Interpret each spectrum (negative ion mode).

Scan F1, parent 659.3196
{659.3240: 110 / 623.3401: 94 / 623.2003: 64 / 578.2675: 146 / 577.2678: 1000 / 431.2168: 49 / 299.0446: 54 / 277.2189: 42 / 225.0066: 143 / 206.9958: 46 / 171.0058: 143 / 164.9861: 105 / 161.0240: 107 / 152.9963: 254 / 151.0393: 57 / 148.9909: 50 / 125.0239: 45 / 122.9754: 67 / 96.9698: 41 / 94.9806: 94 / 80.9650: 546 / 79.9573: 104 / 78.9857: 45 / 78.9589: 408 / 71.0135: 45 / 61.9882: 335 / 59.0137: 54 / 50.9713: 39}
No confident match or formula. Energy setting: 27.5.

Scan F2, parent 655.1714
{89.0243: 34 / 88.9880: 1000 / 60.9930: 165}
Not annotated. Energy setting: 27.5.

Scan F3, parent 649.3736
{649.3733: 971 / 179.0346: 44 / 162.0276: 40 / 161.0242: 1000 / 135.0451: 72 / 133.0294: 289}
Ion C39H53O8-, likely [M-H]- of C39H54O8; structure open. Energy setting: 27.5.
Structure candidates for C39H54O8 [M-H]-, most likely first: 3-trans-Caffeoyltormentic acid, CC1CCC2(C(=O)O)CCC3(C)C(=CCC4C5(C)CC(O)C(OC(=O)C=Cc6ccc(O)c(O)c6)C(C)(C)C5CCC43C)C2C1(C)O, p=0.11 | CC1CCC2(C(=O)O)CCC3(C)C(=CCC4C5(C)CCC(O)C(C)(COC(=O)C=Cc6ccc(O)c(O)c6)C5CCC43C)C2C1(C)O (in silico), p=0.06 | not listed, p=0.83
Annotated peaks: 649.3733 = C39H53O8- precursor | 179.0346 = C9H7O4- | 161.0242 = C9H5O3- | 135.0451 = C8H7O2- | 133.0294 = C8H5O2-

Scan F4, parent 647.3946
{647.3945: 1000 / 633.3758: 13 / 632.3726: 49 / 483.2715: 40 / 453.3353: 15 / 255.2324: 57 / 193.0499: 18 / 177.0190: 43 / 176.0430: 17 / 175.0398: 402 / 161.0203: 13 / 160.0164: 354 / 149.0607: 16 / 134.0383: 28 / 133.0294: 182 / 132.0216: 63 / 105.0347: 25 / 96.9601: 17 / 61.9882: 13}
Ion C40H55O7-, likely [M-H]- of C40H56O7; structure open. Class: Prenol lipids. Energy setting: 27.5.
Structure candidates for C40H56O7 [M-H]-, most likely first: Eucalyptolic acid, COc1cc(C=CC(=O)OC2C(O)CC3(C)C(CCC4(C)C3CC=C3C5CC(C)(C)CCC5(C(=O)O)CCC34C)C2(C)C)ccc1O, p=0.07 | COc1ccc(C=CC(=O)OC2C(O)CC3(C)C(CCC4(C)C3CC=C3C5C(C)C(C)CCC5(C(=O)O)CCC34C)C2(C)C)cc1O, p=0.03 | not listed, p=0.90
Annotated peaks: 647.3945 = C40H55O7- precursor | 632.3726 = C39H52O7-• | 177.0190 = C9H5O4- | 175.0398 = C10H7O3- | 133.0294 = C8H5O2- | 105.0347 = C7H5O-

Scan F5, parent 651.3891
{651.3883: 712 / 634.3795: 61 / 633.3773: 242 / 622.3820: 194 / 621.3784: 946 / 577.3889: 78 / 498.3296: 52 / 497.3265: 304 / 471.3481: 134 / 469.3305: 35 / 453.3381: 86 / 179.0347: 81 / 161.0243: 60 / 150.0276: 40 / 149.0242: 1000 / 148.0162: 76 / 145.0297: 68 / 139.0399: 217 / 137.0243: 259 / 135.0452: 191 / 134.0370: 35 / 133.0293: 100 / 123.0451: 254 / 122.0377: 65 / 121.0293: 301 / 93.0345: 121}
Ion C39H55O8-, likely [M-H]- of C39H56O8; structure open. Energy setting: 27.5.
Annotated peaks: 651.3883 = C39H55O8- precursor | 471.3481 = C30H47O4- | 453.3381 = C30H45O3- | 179.0347 = C9H7O4- | 161.0243 = C9H5O3- | 149.0242 = C8H5O3- | 145.0297 = C9H5O2- | 139.0399 = C7H7O3- | 137.0243 = C7H5O3- | 135.0452 = C8H7O2- | 133.0293 = C8H5O2- | 123.0451 = C7H7O2- | 121.0293 = C7H5O2- | 93.0345 = C6H5O-

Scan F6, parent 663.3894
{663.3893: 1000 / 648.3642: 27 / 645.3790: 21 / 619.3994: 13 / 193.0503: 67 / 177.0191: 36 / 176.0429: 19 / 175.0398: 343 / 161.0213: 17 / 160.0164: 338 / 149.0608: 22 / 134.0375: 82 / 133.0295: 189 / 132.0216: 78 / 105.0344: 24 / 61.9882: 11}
Ion C40H55O8-, likely [M-H]- of C40H56O8; structure open. Energy setting: 27.5.
Structure candidates for C40H56O8 [M-H]-, most likely first: 3-O-trans-Feruloyleuscaphic acid, COc1cc(C=CC(=O)OC2C(O)CC3(C)C(CCC4(C)C3CC=C3C5C(C(=O)O)(CCC(C)C5(C)O)CCC34C)C2(C)C)ccc1O, p=0.08 | COc1cc(C=CC(=O)OCC2(C)C(O)CCC3(C)C2CCC2(C)C3CC=C3C4C(C(=O)O)(CCC(C)C4(C)O)CCC32C)ccc1O, p=0.04 | not listed, p=0.88
Annotated peaks: 663.3893 = C40H55O8- precursor | 193.0503 = C10H9O4- | 177.0191 = C9H5O4- | 175.0398 = C10H7O3- | 149.0608 = C9H9O2- | 134.0375 = C8H6O2-• | 133.0295 = C8H5O2- | 105.0344 = C7H5O-

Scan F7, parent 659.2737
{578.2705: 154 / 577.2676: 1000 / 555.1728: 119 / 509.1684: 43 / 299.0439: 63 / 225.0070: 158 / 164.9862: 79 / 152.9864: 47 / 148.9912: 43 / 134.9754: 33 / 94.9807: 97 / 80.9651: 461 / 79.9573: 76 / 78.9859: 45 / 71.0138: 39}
Not annotated. Energy setting: 27.5.

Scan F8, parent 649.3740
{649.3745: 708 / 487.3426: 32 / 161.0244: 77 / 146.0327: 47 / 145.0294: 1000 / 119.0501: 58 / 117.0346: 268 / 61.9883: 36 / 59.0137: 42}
Ion C39H53O8-, likely [M-H]- of C39H54O8; structure open. Energy setting: 27.5.
Annotated peaks: 649.3745 = C39H53O8- precursor | 161.0244 = C9H5O3- | 145.0294 = C9H5O2- | 119.0501 = C8H7O- | 117.0346 = C8H5O- | 59.0137 = C2H3O2-

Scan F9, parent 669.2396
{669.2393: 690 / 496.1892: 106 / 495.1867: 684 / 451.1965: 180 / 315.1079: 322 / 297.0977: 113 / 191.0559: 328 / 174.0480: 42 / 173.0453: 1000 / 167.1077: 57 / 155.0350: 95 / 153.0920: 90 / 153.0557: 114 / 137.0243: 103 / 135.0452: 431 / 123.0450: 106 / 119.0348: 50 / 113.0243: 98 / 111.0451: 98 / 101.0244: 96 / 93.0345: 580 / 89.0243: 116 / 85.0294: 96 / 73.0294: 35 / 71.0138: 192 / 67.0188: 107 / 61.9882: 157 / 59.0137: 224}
Ion formula C31H41O16-; adduct and structure open. Energy setting: 27.5.
Annotated peaks: 669.2393 = C31H41O16- precursor | 495.1867 = C24H31O11- | 297.0977 = C14H17O7- | 191.0559 = C7H11O6- | 173.0453 = C7H9O5- | 167.1077 = C10H15O2- | 155.0350 = C7H7O4- | 153.0920 = C9H13O2- | 153.0557 = C8H9O3- | 137.0243 = C7H5O3- | 135.0452 = C8H7O2- | 123.0450 = C7H7O2- | 119.0348 = C4H7O4- | 113.0243 = C5H5O3- | 111.0451 = C6H7O2- | 101.0244 = C4H5O3- | 93.0345 = C6H5O- | 89.0243 = C3H5O3- | 85.0294 = C4H5O2- | 71.0138 = C3H3O2- | 67.0188 = C4H3O- | 59.0137 = C2H3O2-

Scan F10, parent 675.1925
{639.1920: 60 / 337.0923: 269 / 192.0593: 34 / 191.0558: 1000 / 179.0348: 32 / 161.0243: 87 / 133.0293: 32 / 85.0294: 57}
Ion formula C32H35O16-; adduct and structure open. Energy setting: 27.5.
Annotated peaks: 191.0558 = C7H11O6- | 161.0243 = C9H5O3- | 85.0294 = C4H5O2-

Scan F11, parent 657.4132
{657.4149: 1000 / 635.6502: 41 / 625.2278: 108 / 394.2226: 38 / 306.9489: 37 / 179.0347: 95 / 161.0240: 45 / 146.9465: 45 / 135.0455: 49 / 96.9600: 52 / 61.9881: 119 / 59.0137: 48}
No confident match or formula. Energy setting: 27.5.

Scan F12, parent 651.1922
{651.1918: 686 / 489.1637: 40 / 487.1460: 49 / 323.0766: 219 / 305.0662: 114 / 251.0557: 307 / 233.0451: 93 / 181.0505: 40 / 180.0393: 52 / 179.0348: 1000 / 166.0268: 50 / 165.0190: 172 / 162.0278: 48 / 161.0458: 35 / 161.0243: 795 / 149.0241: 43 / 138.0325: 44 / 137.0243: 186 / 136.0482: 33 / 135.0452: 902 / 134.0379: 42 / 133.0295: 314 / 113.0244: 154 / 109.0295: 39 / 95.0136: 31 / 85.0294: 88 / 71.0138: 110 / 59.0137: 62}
Ion C30H35O16-, likely [M-H]- of C30H36O16; structure open. Class: Cinnamic acids and derivatives. Energy setting: 27.5.
Annotated peaks: 651.1918 = C30H35O16- precursor | 489.1637 = C21H29O13- | 487.1460 = C21H27O13- | 181.0505 = C9H9O4- | 179.0348 = C9H7O4- | 165.0190 = C8H5O4- | 161.0243 = C9H5O3- | 149.0241 = C8H5O3- | 137.0243 = C7H5O3- | 135.0452 = C8H7O2- | 133.0295 = C8H5O2- | 113.0244 = C5H5O3- | 85.0294 = C4H5O2- | 71.0138 = C3H3O2- | 59.0137 = C2H3O2-

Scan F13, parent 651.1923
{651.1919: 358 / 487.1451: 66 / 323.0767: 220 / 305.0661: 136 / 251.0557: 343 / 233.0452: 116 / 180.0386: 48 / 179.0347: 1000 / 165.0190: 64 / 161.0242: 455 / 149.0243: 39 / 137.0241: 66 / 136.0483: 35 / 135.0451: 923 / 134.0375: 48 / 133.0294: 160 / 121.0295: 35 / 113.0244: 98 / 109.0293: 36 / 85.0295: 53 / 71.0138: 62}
Ion C30H35O16-, likely [M-H]- of C30H36O16; structure open. Energy setting: 27.5.
Annotated peaks: 651.1919 = C30H35O16- precursor | 233.0452 = C12H9O5- | 179.0347 = C9H7O4- | 165.0190 = C8H5O4- | 161.0242 = C9H5O3- | 137.0241 = C7H5O3- | 135.0451 = C8H7O2- | 133.0294 = C8H5O2- | 113.0244 = C5H5O3- | 85.0295 = C4H5O2- | 71.0138 = C3H3O2-

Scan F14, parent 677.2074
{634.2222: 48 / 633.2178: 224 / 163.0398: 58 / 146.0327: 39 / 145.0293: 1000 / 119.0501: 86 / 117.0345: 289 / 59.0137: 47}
Ion C32H37O16-, likely [M-H]- of C32H38O16; structure open. Energy setting: 27.5.
Annotated peaks: 163.0398 = C9H7O3- | 145.0293 = C9H5O2- | 119.0501 = C8H7O- | 117.0345 = C8H5O- | 59.0137 = C2H3O2-

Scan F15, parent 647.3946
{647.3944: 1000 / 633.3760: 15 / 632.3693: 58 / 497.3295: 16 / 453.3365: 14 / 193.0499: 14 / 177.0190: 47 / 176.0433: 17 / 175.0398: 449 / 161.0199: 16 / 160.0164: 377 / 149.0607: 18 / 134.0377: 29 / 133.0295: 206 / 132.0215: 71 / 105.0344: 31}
Ion C40H55O7-, likely [M-H]- of C40H56O7; structure open. Class: Prenol lipids. Energy setting: 27.5.
Structure candidates for C40H56O7 [M-H]-, most likely first: Eucalyptolic acid, COc1cc(C=CC(=O)OC2C(O)CC3(C)C(CCC4(C)C3CC=C3C5CC(C)(C)CCC5(C(=O)O)CCC34C)C2(C)C)ccc1O, p=0.07 | COc1ccc(C=CC(=O)OC2C(O)CC3(C)C(CCC4(C)C3CC=C3C5C(C)C(C)CCC5(C(=O)O)CCC34C)C2(C)C)cc1O, p=0.03 | not listed, p=0.90
Annotated peaks: 647.3944 = C40H55O7- precursor | 177.0190 = C9H5O4- | 175.0398 = C10H7O3- | 149.0607 = C9H9O2- | 133.0295 = C8H5O2- | 105.0344 = C7H5O-

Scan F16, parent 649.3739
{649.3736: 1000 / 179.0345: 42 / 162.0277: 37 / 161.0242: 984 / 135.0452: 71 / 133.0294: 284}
Ion C39H53O8-, likely [M-H]- of C39H54O8; structure open. Energy setting: 27.5.
Structure candidates for C39H54O8 [M-H]-, most likely first: 3-trans-Caffeoyltormentic acid, CC1CCC2(C(=O)O)CCC3(C)C(=CCC4C5(C)CC(O)C(OC(=O)C=Cc6ccc(O)c(O)c6)C(C)(C)C5CCC43C)C2C1(C)O, p=0.11 | CC1CCC2(C(=O)O)CCC3(C)C(=CCC4C5(C)CCC(O)C(C)(COC(=O)C=Cc6ccc(O)c(O)c6)C5CCC43C)C2C1(C)O (in silico), p=0.06 | not listed, p=0.83
Annotated peaks: 649.3736 = C39H53O8- precursor | 179.0345 = C9H7O4- | 161.0242 = C9H5O3- | 135.0452 = C8H7O2- | 133.0294 = C8H5O2-

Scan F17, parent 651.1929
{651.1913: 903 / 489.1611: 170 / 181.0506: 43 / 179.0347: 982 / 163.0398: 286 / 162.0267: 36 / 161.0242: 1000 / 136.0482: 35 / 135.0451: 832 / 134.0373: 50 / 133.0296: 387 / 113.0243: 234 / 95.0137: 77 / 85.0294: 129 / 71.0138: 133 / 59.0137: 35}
Ion C30H35O16-, likely [M-H]- of C30H36O16; structure open. Energy setting: 27.5.
Annotated peaks: 651.1913 = C30H35O16- precursor | 489.1611 = C21H29O13- | 181.0506 = C9H9O4- | 179.0347 = C9H7O4- | 163.0398 = C9H7O3- | 161.0242 = C9H5O3- | 135.0451 = C8H7O2- | 133.0296 = C8H5O2- | 113.0243 = C5H5O3- | 95.0137 = C5H3O2- | 85.0294 = C4H5O2- | 71.0138 = C3H3O2-

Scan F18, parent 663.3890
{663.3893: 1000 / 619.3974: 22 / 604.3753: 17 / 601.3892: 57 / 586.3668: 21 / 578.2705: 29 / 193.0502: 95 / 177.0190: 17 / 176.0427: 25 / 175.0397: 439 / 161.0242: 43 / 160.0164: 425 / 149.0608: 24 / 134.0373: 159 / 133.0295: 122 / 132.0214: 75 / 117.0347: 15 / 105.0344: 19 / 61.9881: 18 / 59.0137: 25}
Ion C40H55O8-, likely [M-H]- of C40H56O8; structure open. Energy setting: 27.5.
Structure candidates for C40H56O8 [M-H]-, most likely first: 3-O-trans-Feruloyleuscaphic acid, COc1cc(C=CC(=O)OC2C(O)CC3(C)C(CCC4(C)C3CC=C3C5C(C(=O)O)(CCC(C)C5(C)O)CCC34C)C2(C)C)ccc1O, p=0.08 | COc1cc(C=CC(=O)OCC2(C)C(O)CCC3(C)C2CCC2(C)C3CC=C3C4C(C(=O)O)(CCC(C)C4(C)O)CCC32C)ccc1O, p=0.04 | not listed, p=0.88
Annotated peaks: 663.3893 = C40H55O8- precursor | 193.0502 = C10H9O4- | 175.0397 = C10H7O3- | 161.0242 = C9H5O3- | 149.0608 = C9H9O2- | 134.0373 = C8H6O2-• | 133.0295 = C8H5O2- | 105.0344 = C7H5O- | 59.0137 = C2H3O2-

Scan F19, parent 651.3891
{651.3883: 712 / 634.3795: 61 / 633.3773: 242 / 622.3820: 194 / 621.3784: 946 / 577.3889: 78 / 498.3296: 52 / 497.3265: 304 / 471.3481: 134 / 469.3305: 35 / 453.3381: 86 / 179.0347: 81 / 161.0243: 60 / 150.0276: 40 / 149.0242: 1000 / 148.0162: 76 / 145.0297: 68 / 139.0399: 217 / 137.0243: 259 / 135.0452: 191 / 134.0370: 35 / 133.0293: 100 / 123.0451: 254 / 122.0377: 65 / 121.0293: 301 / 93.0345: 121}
Ion C39H55O8-, likely [M-H]- of C39H56O8; structure open. Energy setting: 27.5.
Annotated peaks: 651.3883 = C39H55O8- precursor | 471.3481 = C30H47O4- | 453.3381 = C30H45O3- | 179.0347 = C9H7O4- | 161.0243 = C9H5O3- | 149.0242 = C8H5O3- | 145.0297 = C9H5O2- | 139.0399 = C7H7O3- | 137.0243 = C7H5O3- | 135.0452 = C8H7O2- | 133.0293 = C8H5O2- | 123.0451 = C7H7O2- | 121.0293 = C7H5O2- | 93.0345 = C6H5O-

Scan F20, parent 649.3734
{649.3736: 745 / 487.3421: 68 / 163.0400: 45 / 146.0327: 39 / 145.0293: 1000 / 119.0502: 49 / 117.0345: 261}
Ion C39H53O8-, likely [M-H]- of C39H54O8; structure open. Energy setting: 27.5.
Annotated peaks: 649.3736 = C39H53O8- precursor | 163.0400 = C9H7O3- | 145.0293 = C9H5O2- | 119.0502 = C8H7O- | 117.0345 = C8H5O-

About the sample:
Study organism: Osmanthus fragrans
Mass spectrometer: Q Exactive
Title: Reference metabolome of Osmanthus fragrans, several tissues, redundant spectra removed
